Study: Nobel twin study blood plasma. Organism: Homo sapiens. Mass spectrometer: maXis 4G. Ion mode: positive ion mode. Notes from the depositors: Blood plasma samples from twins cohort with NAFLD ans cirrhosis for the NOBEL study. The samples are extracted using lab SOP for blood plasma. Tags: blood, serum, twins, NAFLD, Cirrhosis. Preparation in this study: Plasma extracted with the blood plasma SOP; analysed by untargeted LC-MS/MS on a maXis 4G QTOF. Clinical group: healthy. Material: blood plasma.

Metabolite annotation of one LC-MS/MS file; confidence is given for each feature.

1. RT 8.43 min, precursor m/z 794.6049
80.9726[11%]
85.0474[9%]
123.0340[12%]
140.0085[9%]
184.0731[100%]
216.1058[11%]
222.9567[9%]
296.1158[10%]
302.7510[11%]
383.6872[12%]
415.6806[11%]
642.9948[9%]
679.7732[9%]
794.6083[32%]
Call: Lipid: PC O-38:5 (C46H84NO7P, [M+H]+). Sum composition; the individual chains are not resolved.
Assigned peaks: 80.9726 H2O3P+; 794.6083 C46H85NO7P+ (precursor)

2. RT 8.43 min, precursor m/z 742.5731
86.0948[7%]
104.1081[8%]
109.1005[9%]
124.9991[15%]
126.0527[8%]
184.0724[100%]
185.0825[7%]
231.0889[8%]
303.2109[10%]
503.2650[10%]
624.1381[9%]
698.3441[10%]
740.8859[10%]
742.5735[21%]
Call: Lipid: PC O-34:3 (C42H80NO7P, [M+H]+).
Assigned peaks: 109.1005 C8H13+; 124.9991 C2H6O4P+; 303.2109 C23H27+; 742.5735 C42H81NO7P+ (precursor)

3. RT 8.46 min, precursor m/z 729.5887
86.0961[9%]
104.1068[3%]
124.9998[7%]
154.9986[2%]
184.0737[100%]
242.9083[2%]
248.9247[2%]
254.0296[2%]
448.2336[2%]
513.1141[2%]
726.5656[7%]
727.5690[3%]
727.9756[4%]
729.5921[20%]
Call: Level 3: SM 36:2;O2 | C41H81N2O6P | [M+H]+.
Assigned peaks: 86.0961 C5H12N+; 124.9998 C2H6O4P+; 729.5921 C41H82N2O6P+ (precursor)

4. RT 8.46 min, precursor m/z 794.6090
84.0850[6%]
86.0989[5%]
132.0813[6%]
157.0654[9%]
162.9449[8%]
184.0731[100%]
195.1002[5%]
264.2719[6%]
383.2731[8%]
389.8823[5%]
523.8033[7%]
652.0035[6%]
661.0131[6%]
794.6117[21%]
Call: Lipid: PC O-38:5 (C46H84NO7P, [M+H]+). Sum composition; the individual chains are not resolved.
Assigned peaks: 132.0813 C9H10N+; 157.0654 C11H9O+; 383.2731 C29H35+; 794.6117 C46H85NO7P+ (precursor)

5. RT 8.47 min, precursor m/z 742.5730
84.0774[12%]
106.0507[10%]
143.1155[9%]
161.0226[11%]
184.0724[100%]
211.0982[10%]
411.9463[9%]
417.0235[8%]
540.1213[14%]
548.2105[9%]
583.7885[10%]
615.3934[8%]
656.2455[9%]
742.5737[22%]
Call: Level 3: PC O-34:3 | C42H80NO7P | [M+H]+.
Assigned peaks: 106.0507 C3H8NO3+; 161.0226 C9H5O3+; 211.0982 C14H13NO+•; 742.5737 C42H81NO7P+ (precursor)

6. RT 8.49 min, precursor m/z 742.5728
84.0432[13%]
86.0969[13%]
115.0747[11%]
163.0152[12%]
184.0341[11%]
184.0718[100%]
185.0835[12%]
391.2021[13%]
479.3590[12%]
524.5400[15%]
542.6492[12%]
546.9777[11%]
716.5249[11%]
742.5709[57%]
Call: Lipid: PC O-34:3 (C42H80NO7P, [M+H]+). Sum composition; the individual chains are not resolved.
Assigned peaks: 86.0969 C5H12N+; 115.0747 C6H11O2+; 163.0152 C5H8O4P+; 185.0835 C12H11NO+•; 391.2021 C22H32O4P+; 524.5400 C34H70NO2+; 742.5709 C42H81NO7P+ (precursor)

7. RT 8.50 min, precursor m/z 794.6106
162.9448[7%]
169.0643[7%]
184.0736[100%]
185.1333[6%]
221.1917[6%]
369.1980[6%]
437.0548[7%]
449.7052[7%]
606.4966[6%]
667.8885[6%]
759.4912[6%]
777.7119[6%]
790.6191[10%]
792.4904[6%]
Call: [M+H]+ of PC O-38:5, C46H84NO7P (rule-based lipid annotation).
Assigned peaks: 169.0643 C12H9O+; 185.1333 C14H17+

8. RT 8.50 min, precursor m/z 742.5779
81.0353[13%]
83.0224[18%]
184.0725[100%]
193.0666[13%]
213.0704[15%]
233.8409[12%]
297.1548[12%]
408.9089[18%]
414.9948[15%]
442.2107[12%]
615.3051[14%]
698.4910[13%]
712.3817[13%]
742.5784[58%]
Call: Lipid: PC O-34:3 (C42H80NO7P, [M+H]+).
Assigned peaks: 213.0704 C17H9+; 742.5784 C42H81NO7P+ (precursor)

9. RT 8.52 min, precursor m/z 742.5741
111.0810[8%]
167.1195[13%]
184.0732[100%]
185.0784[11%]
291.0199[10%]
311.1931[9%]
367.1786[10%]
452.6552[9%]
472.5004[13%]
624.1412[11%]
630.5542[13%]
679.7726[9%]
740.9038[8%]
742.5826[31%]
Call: [M+H]+ of PC O-34:3, C42H80NO7P (rule-based lipid annotation). Only the total of carbons and double bonds is known.
Assigned peaks: 111.0810 C7H11O+; 742.5826 C42H81NO7P+ (precursor)

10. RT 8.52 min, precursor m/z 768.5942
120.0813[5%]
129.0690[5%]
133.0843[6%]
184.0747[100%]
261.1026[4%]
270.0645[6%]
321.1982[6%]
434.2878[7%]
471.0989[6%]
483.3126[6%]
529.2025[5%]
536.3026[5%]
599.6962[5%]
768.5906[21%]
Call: Level 3: PC O-36:4 | C44H82NO7P | [M+H]+.
Assigned peaks: 120.0813 C8H10N+; 129.0690 C10H9+; 768.5906 C44H83NO7P+ (precursor)

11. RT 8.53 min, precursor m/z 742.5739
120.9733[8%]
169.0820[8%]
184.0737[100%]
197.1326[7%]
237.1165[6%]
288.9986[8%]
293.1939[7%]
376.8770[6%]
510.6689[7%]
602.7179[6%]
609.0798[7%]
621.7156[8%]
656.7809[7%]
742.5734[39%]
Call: [M+H]+ of PC O-34:3, C42H80NO7P (rule-based lipid annotation). Sum composition; the individual chains are not resolved.
Assigned peaks: 197.1326 C15H17+; 742.5734 C42H81NO7P+ (precursor)

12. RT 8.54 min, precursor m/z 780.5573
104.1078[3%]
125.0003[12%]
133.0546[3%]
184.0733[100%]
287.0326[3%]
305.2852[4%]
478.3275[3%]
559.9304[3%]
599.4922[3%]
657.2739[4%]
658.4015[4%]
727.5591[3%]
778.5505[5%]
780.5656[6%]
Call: Lipid: PC 36:5 (C44H78NO8P, [M+H]+).
Assigned peaks: 125.0003 C2H6O4P+; 305.2852 C21H37O+
